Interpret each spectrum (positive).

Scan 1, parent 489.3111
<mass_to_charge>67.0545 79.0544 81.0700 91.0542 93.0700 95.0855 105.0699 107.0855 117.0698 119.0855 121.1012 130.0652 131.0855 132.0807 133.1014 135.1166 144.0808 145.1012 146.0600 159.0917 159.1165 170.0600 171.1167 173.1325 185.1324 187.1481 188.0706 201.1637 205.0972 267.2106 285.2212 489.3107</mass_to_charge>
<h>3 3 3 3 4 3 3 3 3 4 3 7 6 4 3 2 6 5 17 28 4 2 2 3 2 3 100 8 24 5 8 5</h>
<ion>"" "C6H7+" "" "C7H7+" "C7H9+" "C7H11+" "C8H9+" "C8H11+" "C9H9+" "C9H11+" "C9H13+" "C9H8N+" "C10H11+" "C9H10N+" "C10H13+" "C10H15+" "C10H10N+" "C11H13+" "C9H8NO+" "C10H11N2+" "" "C11H8NO+" "C13H15+" "C13H17+" "C14H17+" "C14H19+" "C11H10NO2+" "C15H21+" "C11H13N2O2+" "C20H27+" "C20H29O+" "C31H41N2O3+ (precursor)"</ion>
Assignment: Lipid FA 20:5 amide of tryptophan (C31H40N2O3, [M+H]+), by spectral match. Retention 7.3 min.

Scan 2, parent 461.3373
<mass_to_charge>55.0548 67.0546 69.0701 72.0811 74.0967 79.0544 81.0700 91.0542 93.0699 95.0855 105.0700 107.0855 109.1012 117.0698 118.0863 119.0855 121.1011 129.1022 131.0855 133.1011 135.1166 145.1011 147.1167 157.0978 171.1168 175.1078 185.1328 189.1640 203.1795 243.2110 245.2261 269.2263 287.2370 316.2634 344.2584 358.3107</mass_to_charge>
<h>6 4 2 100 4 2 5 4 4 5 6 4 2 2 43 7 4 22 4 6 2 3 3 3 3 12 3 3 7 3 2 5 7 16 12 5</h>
<ion>"C4H7+" "" "" "C4H10N+" "" "" "C6H9+" "" "C7H9+" "C7H11+" "C8H9+" "" "" "" "C5H12NO2+" "C9H11+" "C9H13+" "C6H13N2O+" "" "C10H13+" "" "" "" "" "" "C7H15N2O3+" "" "" "C15H23+" "" "" "C20H29+" "C20H31O+" "C21H34NO+" "C22H34NO2+" "C24H40NO+"</ion>
Assignment: Ion C27H45N2O4+, likely [M+H]+ of C27H44N2O4; structure open. Retention 7.2 min.

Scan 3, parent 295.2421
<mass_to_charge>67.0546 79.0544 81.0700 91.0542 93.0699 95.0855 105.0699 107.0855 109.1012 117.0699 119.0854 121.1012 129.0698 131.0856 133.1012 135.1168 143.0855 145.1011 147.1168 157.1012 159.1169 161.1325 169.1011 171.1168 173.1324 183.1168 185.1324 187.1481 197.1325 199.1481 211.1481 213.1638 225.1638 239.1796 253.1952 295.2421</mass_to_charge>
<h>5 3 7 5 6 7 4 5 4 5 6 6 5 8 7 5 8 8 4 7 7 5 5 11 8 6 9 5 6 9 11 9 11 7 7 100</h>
<ion>"C5H7+" "C6H7+" "C6H9+" "C7H7+" "C7H9+" "C7H11+" "C8H9+" "C8H11+" "C8H13+" "C9H9+" "C9H11+" "C9H13+" "C10H9+" "C10H11+" "C10H13+" "C10H15+" "C11H11+" "C11H13+" "C11H15+" "C12H13+" "C12H15+" "C12H17+" "C13H13+" "C13H15+" "C13H17+" "C14H15+" "C14H17+" "C14H19+" "C15H17+" "C15H19+" "C16H19+" "C16H21+" "C17H21+" "C18H23+" "C19H25+" "C22H31+ (precursor)"</ion>
Assignment: Composition C22H31+; not identified further. Retention 7.3 min.

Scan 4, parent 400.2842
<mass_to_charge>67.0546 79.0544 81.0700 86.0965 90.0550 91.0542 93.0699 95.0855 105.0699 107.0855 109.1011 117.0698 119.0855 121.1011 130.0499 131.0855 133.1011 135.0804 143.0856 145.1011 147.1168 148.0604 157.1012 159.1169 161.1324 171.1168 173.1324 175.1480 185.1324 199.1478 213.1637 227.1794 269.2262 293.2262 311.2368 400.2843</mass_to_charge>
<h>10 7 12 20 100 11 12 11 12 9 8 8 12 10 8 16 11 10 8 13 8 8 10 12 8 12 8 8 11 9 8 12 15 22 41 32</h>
<ion>"C5H7+" "C6H7+" "C6H9+" "C5H12N+" "C3H8NO2+" "C7H7+" "C7H9+" "C7H11+" "C8H9+" "C8H11+" "C8H13+" "C9H9+" "C9H11+" "C9H13+" "C5H8NO3+" "C10H11+" "C10H13+" "C9H11O+" "C11H11+" "C11H13+" "C11H15+" "" "C12H13+" "C12H15+" "C12H17+" "C13H15+" "C13H17+" "C13H19+" "C14H17+" "C15H19+" "C16H21+" "C17H23+" "C20H29+" "C22H29+" "C22H31O+" "C25H38NO3+ (precursor)"</ion>
Assignment: Composition C25H38NO3+; not identified further. Retention 7.2 min.

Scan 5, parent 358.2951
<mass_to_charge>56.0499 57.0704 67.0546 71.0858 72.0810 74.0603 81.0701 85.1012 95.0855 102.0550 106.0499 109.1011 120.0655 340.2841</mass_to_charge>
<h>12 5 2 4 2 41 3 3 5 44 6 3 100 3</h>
<ion>"C3H6N+" "C4H9+" "C5H7+" "C5H11+" "" "C3H8NO+" "C6H9+" "C6H13+" "C7H11+" "C4H8NO2+" "" "C8H13+" "C4H10NO3+" "C20H38NO3+"</ion>
Assignment: Putatively Thr-C16:0 (C20H39NO4, [M+H]+): CCCCCCCCCCCCCCCC(=O)NC(C(=O)O)C(C)O Ambiguous: CCCCCCCCCCCCCCCC(=O)NC(CCO)C(=O)O fits too. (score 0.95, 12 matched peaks). Retention 7.2 min.

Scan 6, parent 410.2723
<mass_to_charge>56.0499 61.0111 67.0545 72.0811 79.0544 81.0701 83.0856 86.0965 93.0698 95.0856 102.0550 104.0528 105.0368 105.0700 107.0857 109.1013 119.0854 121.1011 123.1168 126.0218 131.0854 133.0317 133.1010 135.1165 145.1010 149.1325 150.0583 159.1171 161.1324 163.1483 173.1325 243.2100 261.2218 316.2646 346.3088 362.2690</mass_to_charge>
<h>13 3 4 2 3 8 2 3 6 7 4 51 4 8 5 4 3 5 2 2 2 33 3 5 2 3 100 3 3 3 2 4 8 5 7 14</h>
<ion>"C3H6N+" "" "" "" "" "C6H9+" "" "" "C7H9+" "C7H11+" "" "C4H10NS+" "" "C8H9+" "C8H11+" "" "" "C9H13+" "" "" "" "C5H9O2S+" "" "C10H15+" "" "" "C5H12NO2S+" "" "" "" "" "C18H27+" "C18H29O+" "" "" "C22H36NO3+"</ion>
Assignment: Ion C23H40NO3S+, likely [M+H]+ of C23H39NO3S; structure open. Retention 7.2 min.

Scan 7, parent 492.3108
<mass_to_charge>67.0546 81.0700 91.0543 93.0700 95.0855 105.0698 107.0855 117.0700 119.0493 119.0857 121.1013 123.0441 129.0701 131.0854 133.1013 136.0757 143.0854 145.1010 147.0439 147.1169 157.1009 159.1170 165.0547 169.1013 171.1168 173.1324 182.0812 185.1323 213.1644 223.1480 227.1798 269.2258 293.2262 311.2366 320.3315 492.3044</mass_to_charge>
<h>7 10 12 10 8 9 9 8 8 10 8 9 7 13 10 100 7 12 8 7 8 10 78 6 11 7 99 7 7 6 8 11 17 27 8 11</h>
<ion>"" "C6H9+" "C7H7+" "C7H9+" "C7H11+" "C8H9+" "C8H11+" "C9H9+" "C8H7O+" "C9H11+" "C9H13+" "C7H7O2+" "C10H9+" "C10H11+" "C10H13+" "C8H10NO+" "C11H11+" "C11H13+" "C9H7O2+" "C11H15+" "C12H13+" "C12H15+" "C9H9O3+" "C13H13+" "C13H15+" "C13H17+" "C9H12NO3+" "C14H17+" "C16H21+" "C17H19+" "C17H23+" "" "" "" "" ""</ion>
Assignment: FA 22:6 amide of tyrosine, C31H41NO4, [M+H]+ (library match). Double-bond position and branching are not determined. Retention 7.1 min.

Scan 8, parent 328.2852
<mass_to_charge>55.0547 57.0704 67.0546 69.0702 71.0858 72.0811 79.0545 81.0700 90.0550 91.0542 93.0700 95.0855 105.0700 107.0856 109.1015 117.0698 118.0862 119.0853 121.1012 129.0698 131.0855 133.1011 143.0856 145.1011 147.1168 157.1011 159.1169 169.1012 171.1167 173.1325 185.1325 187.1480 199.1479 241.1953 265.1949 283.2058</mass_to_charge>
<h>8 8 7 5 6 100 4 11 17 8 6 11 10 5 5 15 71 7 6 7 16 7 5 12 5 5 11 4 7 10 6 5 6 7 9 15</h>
<ion>"C4H7+" "C4H9+" "C5H7+" "C5H9+" "C5H11+" "C4H10N+" "C6H7+" "C6H9+" "" "C7H7+" "C7H9+" "C7H11+" "C8H9+" "C8H11+" "C8H13+" "C9H9+" "C5H12NO2+" "C9H11+" "C9H13+" "C10H9+" "C10H11+" "C10H13+" "C11H11+" "C11H13+" "C11H15+" "C12H13+" "C12H15+" "" "C13H15+" "C13H17+" "" "" "" "" "" ""</ion>
Assignment: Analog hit: Leu-C14:0 | CCCCCCCCCCCCCC(=O)NC(CC(C)C)C(=O)O | [M+H]+ | delta -14.0157 | -CH2. Formula C19H37NO3, [M+H]+. Most simply one CH2 fewer (demethylated form or lower homolog), position undetermined. Treat the relationship as a lead only. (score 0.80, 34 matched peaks). Retention 7.3 min.

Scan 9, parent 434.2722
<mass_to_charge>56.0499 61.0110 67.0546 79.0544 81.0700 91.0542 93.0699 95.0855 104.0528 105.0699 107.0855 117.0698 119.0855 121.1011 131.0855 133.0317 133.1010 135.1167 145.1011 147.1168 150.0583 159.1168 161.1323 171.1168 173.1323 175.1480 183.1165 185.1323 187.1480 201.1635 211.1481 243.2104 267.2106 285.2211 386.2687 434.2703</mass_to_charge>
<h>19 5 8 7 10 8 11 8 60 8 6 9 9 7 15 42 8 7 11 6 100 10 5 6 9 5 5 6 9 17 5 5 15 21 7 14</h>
<ion>"" "" "" "C6H7+" "C6H9+" "C7H7+" "C7H9+" "C7H11+" "C4H10NS+" "C8H9+" "C8H11+" "C9H9+" "C9H11+" "C9H13+" "C10H11+" "C5H9O2S+" "C10H13+" "C10H15+" "C11H13+" "C11H15+" "C5H12NO2S+" "C12H15+" "C12H17+" "C13H15+" "C13H17+" "C13H19+" "C14H15+" "C14H17+" "C14H19+" "C15H21+" "C16H19+" "" "C20H27+" "C20H29O+" "C24H36NO3+" "C25H40NO3S+ (precursor)"</ion>
Assignment: FA 20:5 amide of methionine, C25H39NO3S, [M+H]+ (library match). Retention 7.2 min.

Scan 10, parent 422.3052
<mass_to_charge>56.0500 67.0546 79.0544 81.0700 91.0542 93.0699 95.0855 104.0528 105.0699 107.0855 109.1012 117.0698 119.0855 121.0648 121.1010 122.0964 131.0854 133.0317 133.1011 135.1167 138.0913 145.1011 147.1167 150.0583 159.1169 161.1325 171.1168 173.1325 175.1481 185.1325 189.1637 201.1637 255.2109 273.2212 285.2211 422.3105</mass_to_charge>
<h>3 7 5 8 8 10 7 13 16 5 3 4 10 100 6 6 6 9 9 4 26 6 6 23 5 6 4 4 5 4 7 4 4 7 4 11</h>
<ion>"" "C5H7+" "C6H7+" "C6H9+" "C7H7+" "C7H9+" "C7H11+" "" "C8H9+" "C8H11+" "C8H13+" "C9H9+" "C9H11+" "C8H9O+" "C9H13+" "" "C10H11+" "" "C10H13+" "C10H15+" "C8H12NO+" "C11H13+" "C11H15+" "" "C12H15+" "C12H17+" "C13H15+" "C13H17+" "C13H19+" "C14H17+" "C14H21+" "C15H21+" "" "" "C20H29O+" ""</ion>
Assignment: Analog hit: FA 18:4 amide of tyramine | [M+H]+ | delta +26.0157 | +C2H2. Likely C28H39NO2, observed as [M+H]+. Suggests C2H2 more (two carbons and a double bond). The formula is firmer than the structure. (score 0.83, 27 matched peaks). Retention 7.3 min.

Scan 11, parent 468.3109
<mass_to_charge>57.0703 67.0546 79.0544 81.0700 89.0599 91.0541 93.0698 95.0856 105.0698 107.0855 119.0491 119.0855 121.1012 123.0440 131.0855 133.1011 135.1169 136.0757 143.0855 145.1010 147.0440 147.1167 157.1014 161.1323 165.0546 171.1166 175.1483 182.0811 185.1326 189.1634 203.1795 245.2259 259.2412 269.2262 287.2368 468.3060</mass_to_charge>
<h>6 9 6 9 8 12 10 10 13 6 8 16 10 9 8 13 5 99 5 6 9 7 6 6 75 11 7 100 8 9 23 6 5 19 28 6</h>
<ion>"C4H9+" "C5H7+" "C6H7+" "C6H9+" "" "C7H7+" "C7H9+" "C7H11+" "C8H9+" "C8H11+" "C8H7O+" "C9H11+" "C9H13+" "C7H7O2+" "C10H11+" "C10H13+" "C10H15+" "C8H10NO+" "C11H11+" "C11H13+" "C9H7O2+" "C11H15+" "C12H13+" "C12H17+" "C9H9O3+" "C13H15+" "C13H19+" "C9H12NO3+" "C14H17+" "C14H21+" "C15H23+" "C18H29+" "C19H31+" "C20H29+" "C20H31O+" "C29H42NO4+ (precursor)"</ion>
Assignment: [M+H]+ of FA 20:4 amide of tyrosine, C29H41NO4; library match, given at the level the spectrum supports. Retention 7.2 min.

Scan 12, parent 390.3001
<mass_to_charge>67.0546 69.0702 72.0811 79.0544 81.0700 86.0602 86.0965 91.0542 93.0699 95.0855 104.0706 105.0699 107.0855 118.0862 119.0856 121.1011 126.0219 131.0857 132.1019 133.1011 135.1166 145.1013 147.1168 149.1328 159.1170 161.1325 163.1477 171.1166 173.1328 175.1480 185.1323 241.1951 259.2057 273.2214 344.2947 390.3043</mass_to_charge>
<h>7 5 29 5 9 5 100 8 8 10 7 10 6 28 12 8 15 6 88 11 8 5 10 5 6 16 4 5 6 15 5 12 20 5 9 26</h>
<ion>"C5H7+" "C5H9+" "" "C6H7+" "C6H9+" "" "C5H12N+" "C7H7+" "C7H9+" "C7H11+" "" "C8H9+" "C8H11+" "" "C9H11+" "C9H13+" "" "C10H11+" "C6H14NO2+" "C10H13+" "C10H15+" "C11H13+" "C11H15+" "C11H17+" "C12H15+" "C12H17+" "C12H19+" "C13H15+" "C13H17+" "C13H19+" "C14H17+" "C18H25+" "C18H27O+" "" "C23H38NO+" "C24H40NO3+ (precursor)"</ion>
Assignment: Level 3: C24H39NO3 | [M+H]+ | FA 18:4 amide of leucine or isomer. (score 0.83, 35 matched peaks). Retention 7.2 min.

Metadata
Source given for the study: environmental samples
Acquired on: Q Exactive
Method: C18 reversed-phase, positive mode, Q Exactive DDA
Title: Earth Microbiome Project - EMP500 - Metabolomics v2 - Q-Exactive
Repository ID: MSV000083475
